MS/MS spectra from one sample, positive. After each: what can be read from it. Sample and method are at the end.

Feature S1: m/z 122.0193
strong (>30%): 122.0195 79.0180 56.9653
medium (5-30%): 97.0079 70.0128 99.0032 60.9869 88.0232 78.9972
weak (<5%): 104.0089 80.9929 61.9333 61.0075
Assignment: Unassigned. Observed at 11.7 min.

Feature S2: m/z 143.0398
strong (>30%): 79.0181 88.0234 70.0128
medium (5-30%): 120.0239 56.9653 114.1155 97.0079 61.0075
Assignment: No annotation. Observed at 12.9 min.

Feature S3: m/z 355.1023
strong (>30%): 207.0292 [C10H7O5+] 189.0184 113.0600 [C6H9O2+] 131.0704 [C6H11O3+] 137.0233 [C7H5O3+]
medium (5-30%): 161.0237 [C9H5O3+] 225.0396 [C10H9O6+] 337.0923 [C16H17O8+] 71.0493 [C4H7O+] 133.0286 [C8H5O2+] 154.9649 286.1911
weak (<5%): 175.0874 69.0700 [C5H9+] 161.0892 67.0546 [C5H7+] 179.0335 [C9H7O4+]
Assignment: Likely formula C16H18O9 ([M+H]+, ion C16H19O9+). Observed at 14.3 min.

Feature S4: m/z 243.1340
strong (>30%): 84.0446 [C4H6NO+] 86.0966 [C5H12N+] 197.1288 [C10H17N2O2+] 132.1021 [C6H14NO2+] 243.1343 [precursor]
weak (<5%): 56.0499 [C3H6N+]
Assignment: Likely formula C11H18N2O4 ([M+H]+, ion C11H19N2O4+). Likely class: Carboxylic acids and derivatives. Observed at 8.5 min.
Chance of each structure for C11H18N2O4 [M+H]+: 3-(5-butan-2-yl-3,6-dioxopiperazin-2-yl)propanoic acid, CCC(C)C1NC(=O)C(CCC(=O)O)NC1=O (0.04); PyroglutamylIsoleucine, CCC(C)C(NC(=O)C1CCC(=O)N1)C(=O)O (0.04); Pyroglutamylleucine, CC(C)CC(NC(=O)C1CCC(=O)N1)C(=O)O (0.04); none of these (0.88)

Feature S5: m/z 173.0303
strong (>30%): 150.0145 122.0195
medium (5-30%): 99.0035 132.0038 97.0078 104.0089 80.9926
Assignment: Not annotated. Observed at 11.8 min.

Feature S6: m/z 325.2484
strong (>30%): 325.2487 [precursor] 290.2116 [C18H28NO2+] 273.1852 272.2011 [C18H26NO+] 308.2226 [C18H30NO3+]
medium (5-30%): 93.0700 [C7H9+] 67.0545 [C5H7+] 81.0700 [C6H9+] 291.1949 255.1748 91.0543 [C7H7+] 79.0544 [C6H7+] 105.0700 [C8H9+] 121.1012 [C9H13+] 95.0858 [C7H11+] 133.1008 [C10H13+] 55.0547 [C4H7+] 119.0860 [C9H11+]
weak (<5%): 262.2170 [C17H28NO+] 247.2064 [C17H27O+] 69.0701 [C5H9+] 131.0859 [C10H11+] 109.1010 [C8H13+] 134.9059 54.0354 59.9652
Assignment: The ion is C18H33N2O3+. Observed at 16.0 min.

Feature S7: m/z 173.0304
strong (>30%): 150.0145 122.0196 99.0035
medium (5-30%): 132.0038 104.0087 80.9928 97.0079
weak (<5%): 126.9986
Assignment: Unassigned. Observed at 13.1 min.

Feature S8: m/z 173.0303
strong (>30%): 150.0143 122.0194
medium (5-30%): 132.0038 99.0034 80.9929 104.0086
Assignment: Unknown. Observed at 9.2 min.

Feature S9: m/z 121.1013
strong (>30%): 105.0701 [C8H9+] 121.1014 [precursor] 79.0542 [C6H7+] 93.0701 [C7H9+]
medium (5-30%): 119.0854 91.0543 [C7H7+] 106.0779 103.0546
weak (<5%): 82.9510 53.0391 [C4H5+]
Assignment: The ion is C9H13+. Likely class: Benzene and substituted derivatives. Observed at 14.4 min.

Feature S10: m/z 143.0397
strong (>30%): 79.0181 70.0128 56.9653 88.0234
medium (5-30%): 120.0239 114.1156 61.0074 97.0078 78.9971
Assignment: No annotation. Observed at 14.2 min.

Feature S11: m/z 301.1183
strong (>30%): 283.1081 [C16H15N2O3+] 301.1181 [precursor] 209.1076 [C14H13N2+] 255.1127 [C15H15N2O2+] 131.0606 [C8H7N2+]
medium (5-30%): 91.0543 [C7H7+] 237.1025 [C15H13N2O+] 192.0812 [C14H10N+] 219.0913 [C15H11N2+] 257.1288 [C15H17N2O2+] 194.0959 [C14H12N+] 165.0689
weak (<5%): 185.1078 [C12H13N2+] 284.0918 [C16H14NO4+] 220.0749
Assignment: Likely formula C16H16N2O4 ([M+H]+, ion C16H17N2O4+). Observed at 10.1 min.
Chance of each structure for C16H16N2O4 [M+H]+: 2-amino-5-[2-(4-amino-3-carboxyphenyl)ethyl]benzoic acid, Nc1ccc(CCc2ccc(N)c(C(=O)O)c2)cc1C(=O)O (0.08); NC1=C(N)C(C(=O)O)(C(=O)O)C(C=Cc2ccccc2)C=C1 (0.06); Nc1ccc(-c2ccc(N)c(CC(=O)O)c2)cc1CC(=O)O (0.03); none of these (0.83)

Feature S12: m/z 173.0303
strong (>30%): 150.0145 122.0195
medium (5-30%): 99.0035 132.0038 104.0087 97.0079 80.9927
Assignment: Unknown. Observed at 8.8 min.

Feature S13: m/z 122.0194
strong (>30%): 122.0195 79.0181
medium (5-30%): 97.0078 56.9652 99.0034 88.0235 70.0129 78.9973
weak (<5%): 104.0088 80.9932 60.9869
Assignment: Unassigned. Observed at 9.3 min.

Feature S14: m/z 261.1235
strong (>30%): 261.1238 [precursor] 120.0811 [C8H10N+]
medium (5-30%): 86.0603 [C4H8NO+] 114.0553 [C5H8NO2+] 68.0497 [C4H6N+] 103.0544 [C8H7+]
weak (<5%): 170.0687 233.1277 58.0656 [C3H8N+]
Assignment: Level 3: C14H16N2O3 | [M+H]+ | cyclo(Phe-4-Hyp) or isomer | O=C1NC(Cc2ccccc2)C(=O)N2CC(O)CC12 The isomer cyclo(-L-Phe-D-6-Hyp) (O=C1C(Cc2ccccc2)NC(=O)C2(O)CCCN12) fits about as well. (Carboxylic acids and derivatives). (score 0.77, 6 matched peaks). Observed at 8.7 min.

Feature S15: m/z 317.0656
strong (>30%): 317.0659 [precursor]
medium (5-30%): 273.0397 [C14H9O6+] 256.0366 [C14H8O5+•] 271.0599 [C15H11O5+] 231.0288 [C12H7O5+] 288.0632 [C15H12O6+•]
weak (<5%): 228.0423 [C13H8O4+•] 274.0481 289.0705 [C15H13O6+] 299.0537 84.0371 257.0462
Assignment: The ion is C16H13O7+. Observed at 16.0 min.

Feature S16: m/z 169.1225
strong (>30%): 109.1014 [C8H13+] 69.0702 [C5H9+]
medium (5-30%): 123.1173 [C9H15+] 67.0546 [C5H7+] 81.0702 [C6H9+] 71.0494 [C4H7O+] 125.1077
weak (<5%): 151.1122 [C10H15O+]
Assignment: The ion is C10H17O2+. Observed at 15.3 min.

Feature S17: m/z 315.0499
strong (>30%): 315.0503 [precursor]
medium (5-30%): 300.0270 [C15H8O7+•] 272.0319 [C14H8O6+•] 255.0289
weak (<5%): 244.0376 [C13H8O5+•] 283.0243 285.0401 [C15H9O6+]
Assignment: Likely formula C16H10O7 ([M+H]+, ion C16H11O7+). Observed at 16.0 min.

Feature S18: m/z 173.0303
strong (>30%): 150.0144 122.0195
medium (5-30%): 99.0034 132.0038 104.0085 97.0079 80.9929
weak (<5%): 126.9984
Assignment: Unassigned. Observed at 10.0 min.

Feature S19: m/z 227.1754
strong (>30%): 227.1758 [precursor] 86.0966 [C5H12N+]
medium (5-30%): 72.0446 [C3H6NO+] 182.1542 [C11H20NO+] 199.1806 [C11H23N2O+] 114.0917 [C6H12NO+] 154.1594 [C10H20N+] 90.9767
weak (<5%): 98.0966 [C6H12N+]
Assignment: The ion is C12H23N2O2+. Likely class: Carboxylic acids and derivatives. Observed at 15.5 min.

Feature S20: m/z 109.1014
strong (>30%): 67.0546 [C5H7+] 109.1015 [precursor] 81.0701 [C6H9+]
medium (5-30%): 55.0547 [C4H7+] 79.0544 [C6H7+] 69.0702 [C5H9+]
weak (<5%): 107.0858
Assignment: The ion is C8H13+. May be an in-source fragment of S16. Observed at 15.3 min.

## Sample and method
Organism: Camellia sinensis
Acquired on: Thermo Q-Exactive Focus
Preparation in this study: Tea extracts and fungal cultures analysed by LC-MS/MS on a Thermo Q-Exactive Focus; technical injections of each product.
Material: dark tea leaves
Project: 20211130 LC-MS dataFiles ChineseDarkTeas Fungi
